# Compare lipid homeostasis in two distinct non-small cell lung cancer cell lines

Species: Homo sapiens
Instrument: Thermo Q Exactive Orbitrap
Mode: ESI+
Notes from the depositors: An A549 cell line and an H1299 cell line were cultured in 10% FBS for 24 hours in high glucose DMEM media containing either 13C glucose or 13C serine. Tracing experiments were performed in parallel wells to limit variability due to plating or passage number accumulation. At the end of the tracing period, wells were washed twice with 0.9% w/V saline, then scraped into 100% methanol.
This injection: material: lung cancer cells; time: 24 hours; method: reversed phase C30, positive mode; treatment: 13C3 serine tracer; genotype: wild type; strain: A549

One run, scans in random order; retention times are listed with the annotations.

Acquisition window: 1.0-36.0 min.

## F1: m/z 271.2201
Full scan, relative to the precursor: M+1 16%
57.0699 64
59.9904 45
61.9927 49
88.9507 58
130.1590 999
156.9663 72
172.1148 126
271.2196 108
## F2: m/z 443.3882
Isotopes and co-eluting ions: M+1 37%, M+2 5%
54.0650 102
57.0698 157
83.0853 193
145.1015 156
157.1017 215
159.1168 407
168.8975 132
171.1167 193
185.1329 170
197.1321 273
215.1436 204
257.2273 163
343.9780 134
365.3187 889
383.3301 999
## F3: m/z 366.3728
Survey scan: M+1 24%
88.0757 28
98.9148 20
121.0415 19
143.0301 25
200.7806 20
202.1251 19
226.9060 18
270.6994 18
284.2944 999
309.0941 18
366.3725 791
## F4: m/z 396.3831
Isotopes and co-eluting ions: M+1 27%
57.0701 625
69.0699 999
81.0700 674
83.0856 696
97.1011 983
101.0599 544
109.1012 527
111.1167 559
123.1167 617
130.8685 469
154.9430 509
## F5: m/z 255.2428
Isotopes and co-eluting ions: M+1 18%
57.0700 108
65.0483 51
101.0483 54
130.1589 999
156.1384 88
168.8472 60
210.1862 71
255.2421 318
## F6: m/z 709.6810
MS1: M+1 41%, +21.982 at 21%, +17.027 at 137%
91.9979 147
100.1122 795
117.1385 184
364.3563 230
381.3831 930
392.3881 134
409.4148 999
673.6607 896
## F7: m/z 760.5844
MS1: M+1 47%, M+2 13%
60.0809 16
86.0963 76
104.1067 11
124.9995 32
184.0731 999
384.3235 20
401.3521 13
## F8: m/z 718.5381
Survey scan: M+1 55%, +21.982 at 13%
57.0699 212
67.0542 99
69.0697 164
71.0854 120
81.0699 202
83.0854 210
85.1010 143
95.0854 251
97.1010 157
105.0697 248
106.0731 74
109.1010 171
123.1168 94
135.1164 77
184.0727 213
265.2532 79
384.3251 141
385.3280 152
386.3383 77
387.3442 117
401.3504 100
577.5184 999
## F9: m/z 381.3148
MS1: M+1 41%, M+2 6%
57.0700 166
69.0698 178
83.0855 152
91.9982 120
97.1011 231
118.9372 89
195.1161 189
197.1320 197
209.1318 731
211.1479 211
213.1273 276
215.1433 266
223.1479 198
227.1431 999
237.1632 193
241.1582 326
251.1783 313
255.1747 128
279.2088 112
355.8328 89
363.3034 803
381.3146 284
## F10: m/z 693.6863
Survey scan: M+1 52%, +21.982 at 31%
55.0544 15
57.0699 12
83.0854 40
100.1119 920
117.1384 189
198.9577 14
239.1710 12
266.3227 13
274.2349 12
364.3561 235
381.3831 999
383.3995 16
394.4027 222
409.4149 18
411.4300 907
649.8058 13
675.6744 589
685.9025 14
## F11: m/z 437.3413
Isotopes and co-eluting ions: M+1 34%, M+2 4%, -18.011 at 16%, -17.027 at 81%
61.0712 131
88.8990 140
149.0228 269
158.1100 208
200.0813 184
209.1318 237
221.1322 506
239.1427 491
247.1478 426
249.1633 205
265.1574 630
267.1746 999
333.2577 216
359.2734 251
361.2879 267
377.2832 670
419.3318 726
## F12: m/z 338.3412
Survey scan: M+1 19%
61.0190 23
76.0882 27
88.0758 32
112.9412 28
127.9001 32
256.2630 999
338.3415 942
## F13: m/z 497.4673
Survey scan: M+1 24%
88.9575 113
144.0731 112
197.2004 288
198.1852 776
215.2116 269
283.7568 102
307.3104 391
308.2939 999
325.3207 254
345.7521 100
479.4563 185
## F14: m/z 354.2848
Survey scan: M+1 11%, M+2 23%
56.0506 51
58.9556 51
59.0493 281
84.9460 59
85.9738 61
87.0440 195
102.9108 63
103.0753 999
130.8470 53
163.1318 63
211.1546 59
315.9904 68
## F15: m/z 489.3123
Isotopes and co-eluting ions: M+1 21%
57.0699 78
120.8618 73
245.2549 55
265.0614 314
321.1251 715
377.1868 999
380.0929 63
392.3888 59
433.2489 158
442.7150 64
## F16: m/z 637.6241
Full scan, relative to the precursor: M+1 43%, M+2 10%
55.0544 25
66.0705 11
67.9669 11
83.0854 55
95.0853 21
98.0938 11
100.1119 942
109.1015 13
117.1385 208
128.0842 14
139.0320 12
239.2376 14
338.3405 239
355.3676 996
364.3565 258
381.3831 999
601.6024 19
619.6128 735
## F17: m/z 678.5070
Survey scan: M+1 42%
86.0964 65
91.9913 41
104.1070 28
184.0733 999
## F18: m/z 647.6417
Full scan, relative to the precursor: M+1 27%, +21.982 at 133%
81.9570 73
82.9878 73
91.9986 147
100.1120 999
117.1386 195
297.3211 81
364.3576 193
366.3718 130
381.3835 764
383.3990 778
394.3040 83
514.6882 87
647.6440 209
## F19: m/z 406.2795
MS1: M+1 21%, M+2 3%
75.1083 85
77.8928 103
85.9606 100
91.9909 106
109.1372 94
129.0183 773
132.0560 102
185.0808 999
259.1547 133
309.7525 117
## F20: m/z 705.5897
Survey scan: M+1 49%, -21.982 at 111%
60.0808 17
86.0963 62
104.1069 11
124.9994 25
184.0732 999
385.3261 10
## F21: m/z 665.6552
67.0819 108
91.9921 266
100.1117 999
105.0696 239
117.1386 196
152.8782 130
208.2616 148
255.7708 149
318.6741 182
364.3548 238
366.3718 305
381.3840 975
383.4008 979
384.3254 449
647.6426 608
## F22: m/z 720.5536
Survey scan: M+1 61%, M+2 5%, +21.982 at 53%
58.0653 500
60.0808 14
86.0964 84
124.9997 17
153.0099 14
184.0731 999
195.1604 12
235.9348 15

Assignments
F1 (271.2201): Ion C15H31N2S+, likely [M+H]+ of C15H30N2S; structure open. Class: Thioureas. Observed at 875 s.
Peaks: 57.0699 C4H9+ | 59.9904 CH2NS+ | 130.1590 C8H20N+ | 172.1148 C9H18NS+ | 271.2196 precursor
Possible structures for C15H30N2S [M+H]+ (probability): 1,1-dibutyl-3-cyclohexylthiourea, CCCCN(CCCC)C(=S)NC1CCCCC1 0.19 | 3-cyclohexyl-1,1-bis(2-methylpropyl)thiourea, CC(C)CN(CC(C)C)C(=S)NC1CCCCC1 0.15 | other 0.66
F2 (443.3882): The ion is C30H51O2+. Class: Steroids and steroid derivatives. Observed at 904 s.
Peaks: 57.0698 C4H9+ | 83.0853 C6H11+ | 145.1015 C11H13+ | 157.1017 C12H13+ | 159.1168 C12H15+ | 171.1167 C13H15+ | 185.1329 C14H17+ | 197.1321 C15H17+ | 215.1436 C15H19O+ | 257.2273 C19H29+ | 365.3187 C27H41+ | 383.3301 C27H43O+
F3 (366.3728): The ion is C24H48NO+. Observed at 933 s.
Peaks: 284.2944 C18H38NO+ | 366.3725 precursor
Possible structures for C24H47NO [M+H]+ (probability): N-cyclohexyloctadecanamide, CCCCCCCCCCCCCCCCCC(=O)NC1CCCCC1 0.17 | N-(3-ethylcyclobutyl)octadecanamide, CCCCCCCCCCCCCCCCCC(=O)NC1CC(CC)C1 0.06 | other 0.77
F4 (396.3831): The ion is C25H50NO2+. Observed at 849 s.
Peaks: 57.0701 C4H9+ | 69.0699 C5H9+ | 81.0700 C6H9+ | 83.0856 C6H11+ | 97.1011 C7H13+ | 101.0599 C5H9O2+ | 109.1012 C8H13+ | 111.1167 C8H15+ | 123.1167 C9H15+
Possible structures for C25H46O2 [M+NH4]+ (probability): CC(C)CCCC(C)CCCC(C)CCC=CCCC=CCCCC(=O)O 0.12 | other 0.88
F5 (255.2428): Ion C15H31N2O+, likely [M+H]+ of C15H30N2O; structure open. Class: Organic carbonic acids and derivatives. Observed at 804 s.
Peaks: 57.0700 C4H9+ | 130.1589 C8H20N+ | 156.1384 C9H18NO+ | 210.1862 C13H24NO+ | 255.2421 precursor
Possible structures for C15H30N2O [M+H]+ (probability): 1,1-dibutyl-3-cyclohexylurea, CCCCN(CCCC)C(=O)NC1CCCCC1 0.32 | 3-cyclohexyl-1,1-bis(2-methylpropyl)urea, CC(C)CN(CC(C)C)C(=O)NC1CCCCC1 0.17 | other 0.51
F6 (709.6810): Ion C44H89N2O4+, likely [M+H]+ of C44H88N2O4; structure open. Class: Fatty Acyls. Confidence 0.97. Observed at 855 s.
Peaks: 91.9979 CH2NO4+ | 100.1122 C6H14N+ | 117.1385 C6H17N2+ | 364.3563 C24H46NO+ | 381.3831 C24H49N2O+ | 392.3881 C26H50NO+ | 409.4148 C26H53N2O+ | 673.6607 C44H85N2O2+
F7 (760.5844): Level 3: PC 34:1 | C42H82NO8P | [M+H]+. Only the total of carbons and double bonds is known. Observed at 1104 s.
Peaks: 86.0963 C5H12N+ | 184.0731 C5H15NO4P+
F8 (718.5381): The ion is C39H77NO8P+. Class: Glycerophospholipids. Confidence 0.99. Observed at 1107 s.
Peaks: 57.0699 C4H9+ | 67.0542 C5H7+ | 69.0697 C5H9+ | 71.0854 C5H11+ | 81.0699 C6H9+ | 83.0854 C6H11+ | 85.1010 C6H13+ | 95.0854 C7H11+ | 97.1010 C7H13+ | 105.0697 C8H9+ | 109.1010 C8H13+ | 123.1168 C9H15+ | 135.1164 C10H15+ | 184.0727 C5H15NO4P+ | 265.2532 C18H33O+ | 384.3251 C26H42NO+ | 387.3442 C23H47O4+ | 577.5184 C37H69O4+
F9 (381.3148): The ion is C27H41O+. Observed at 904 s.
Peaks: 57.0700 C4H9+ | 69.0698 C5H9+ | 83.0855 C6H11+ | 97.1011 C7H13+ | 195.1161 C15H15+ | 197.1320 C15H17+ | 209.1318 C16H17+ | 211.1479 C16H19+ | 213.1273 C15H17O+ | 215.1433 C15H19O+ | 223.1479 C17H19+ | 227.1431 C16H19O+ | 237.1632 C18H21+ | 241.1582 C17H21O+ | 251.1783 C19H23+ | 255.1747 C18H23O+ | 279.2088 C21H27+ | 363.3034 C27H39+ | 381.3146 precursor
F10 (693.6863): Ion formula probably C44H89N2O3+. Observed at 1093 s.
Peaks: 83.0854 C6H11+ | 100.1119 C6H14N+ | 117.1384 C6H17N2+ | 364.3561 C24H46NO+ | 381.3831 C24H49N2O+ | 394.4027 C26H52NO+ | 411.4300 C26H55N2O+ | 675.6744 C44H87N2O2+
F11 (437.3413): Ion formula probably C30H45O2+. Confidence 0.59. Observed at 923 s.
Peaks: 209.1318 C16H17+ | 221.1322 C17H17+ | 239.1427 C17H19O+ | 249.1633 C19H21+ | 265.1574 C19H21O+ | 267.1746 C19H23O+ | 333.2577 C25H33+ | 359.2734 C27H35+ | 361.2879 C27H37+ | 377.2832 C27H37O+ | 419.3318 C30H43O+
F12 (338.3412): The ion is C22H44NO+. Confidence 0.96. Observed at 824 s.
Peaks: 256.2630 C16H34NO+ | 338.3415 precursor
Possible structures for C22H43NO [M+H]+ (probability): N-cyclohexylhexadecanamide, CCCCCCCCCCCCCCCC(=O)NC1CCCCC1 0.22 | other 0.78
F13 (497.4673): Ion C30H61N2O3+, likely [M+H]+ of C30H60N2O3; structure open. Class: Fatty Acyls. Observed at 782 s.
Peaks: 197.2004 C12H25N2+ | 198.1852 C12H24NO+ | 215.2116 C12H27N2O+ | 307.3104 C20H39N2+ | 308.2939 C20H38NO+ | 325.3207 C20H41N2O+ | 479.4563 C30H59N2O2+
Possible structures for C30H60N2O3 [M+H]+ (probability): N-[2-(decanoylamino)ethyl]-12-hydroxyoctadecanamide, CCCCCCCCCC(=O)NCCNC(=O)CCCCCCCCCCC(O)CCCCCC 0.48 | other 0.52
F14 (354.2848): Ion C17H40NO6+, likely [M+NH4]+ of C17H36O6; structure open. Class: Organooxygen compounds. Confidence 0.91. Observed at 882 s.
Peaks: 59.0493 C3H7O+ | 87.0440 C4H7O2+ | 103.0753 C5H11O2+ | 163.1318 C8H19O3+
Possible structures for C17H36O6 [M+NH4]+ (probability): CCCCOCCOCCOCOCCOCCOCCCC 0.24 | other 0.76
F15 (489.3123): Ion C29H46O4P+, likely [M+H]+ of C29H45O4P; structure open. Class: Organic phosphoric acids and derivatives. Observed at 768 s.
Peaks: 57.0699 C4H9+ | 265.0614 C13H14O4P+ | 321.1251 C17H22O4P+ | 377.1868 C21H30O4P+ | 433.2489 C25H38O4P+
Possible structures for C29H45O4P [M+H]+ (probability): bis(2,4-ditert-butylphenyl) methyl phosphate, COP(=O)(Oc1ccc(C(C)(C)C)cc1C(C)(C)C)Oc1ccc(C(C)(C)C)cc1C(C)(C)C 0.30 | Cc1cc(C(C)(C)C)c(OP(=O)(O)Oc2ccc(C(C)(C)C)cc2C(C)(C)C)c(C(C)(C)C)c1 (in silico) 0.08 | other 0.62
F16 (637.6241): Ion C40H81N2O3+, likely [M+H]+ of C40H80N2O3; structure open. Class: Fatty Acyls. Observed at 972 s.
Peaks: 83.0854 C6H11+ | 100.1119 C6H14N+ | 117.1385 C6H17N2+ | 338.3405 C22H44NO+ | 355.3676 C22H47N2O+ | 364.3565 C24H46NO+ | 381.3831 C24H49N2O+ | 619.6128 C40H79N2O2+
F17 (678.5070): Ion C36H73NO8P+, likely [M+H]+ of C36H72NO8P; structure open. Observed at 963 s.
Peaks: 86.0964 C5H12N+ | 184.0733 C5H15NO4P+
F18 (647.6417): Ion C42H83N2O2+, likely [M+H]+ of C42H82N2O2; structure open. Confidence 0.94. Observed at 1034 s.
Peaks: 100.1120 C6H14N+ | 117.1386 C6H17N2+ | 364.3576 C24H46NO+ | 366.3718 C24H48NO+ | 381.3835 C24H49N2O+ | 383.3990 C24H51N2O+ | 647.6440 precursor
Possible structures for C42H82N2O2 [M+H]+ (probability): CCCCCCCCC=CCCCCCCCC(=O)NCCCCC(C)NC(=O)CCCCCCCCCCCCCCCCC 0.20 | CCCCCCCCC=CCCCCCCCC(=O)NCCCCCCNC(=O)CCCCCCCCCCCCCCCCC (in silico) 0.13 | other 0.67
F19 (406.2795): Ion C20H40NO7+, likely [M+NH4]+ of C20H36O7; structure open. Class: Carboxylic acids and derivatives. Confidence 0.95. Observed at 996 s.
Peaks: 129.0183 C5H5O4+ | 132.0560 C9H8O+• | 185.0808 C9H13O4+ | 259.1547 C13H23O5+
Possible structures for C20H36O7 [M+NH4]+ (probability): CCCCCCOC(=O)C(O)(CC(=O)OCCCC)CC(=O)OCCCC 0.28 | CCCCCCOC(=O)CC(O)(CC(=O)OCCCC)C(=O)OCCCC (in silico) 0.15 | tributyl 2-ethoxypropane-1,2,3-tricarboxylate, CCCCOC(=O)CC(CC(=O)OCCCC)(OCC)C(=O)OCCCC 0.04 | other 0.53
F20 (705.5897): The ion is C39H82N2O6P+. Observed at 1064 s.
Peaks: 86.0963 C5H12N+ | 184.0732 C5H15NO4P+
F21 (665.6552): Ion C42H85N2O3+, likely [M+H]+ of C42H84N2O3; structure open. Class: Fatty Acyls. Confidence 0.97. Observed at 785 s.
Peaks: 100.1117 C6H14N+ | 105.0696 C8H9+ | 117.1386 C6H17N2+ | 364.3548 C24H46NO+ | 366.3718 C24H48NO+ | 381.3840 C24H49N2O+ | 383.4008 C24H51N2O+ | 647.6426 C42H83N2O2+
Possible structures for C42H84N2O3 [M+H]+ (probability): CCCCCCCCCCCCCCCCCC(=O)NCCCCCCNC(=O)CCCCCCCCCCC(O)CCCCCC (in silico) 0.18 | CCCCCCCCCCCCCCCCCC(=O)NCCCCCCNC(=O)CC(O)CCCCCCCCCCCCCCC (in silico) 0.03 | other 0.79
F22 (720.5536): Fragments are those of a phosphatidylcholine. Mass fits PC 31:0, C39H78NO8P, as [M+H]+. Observed at 1070 s.
Peaks: 58.0653 C3H8N+ | 86.0964 C5H12N+ | 184.0731 C5H15NO4P+
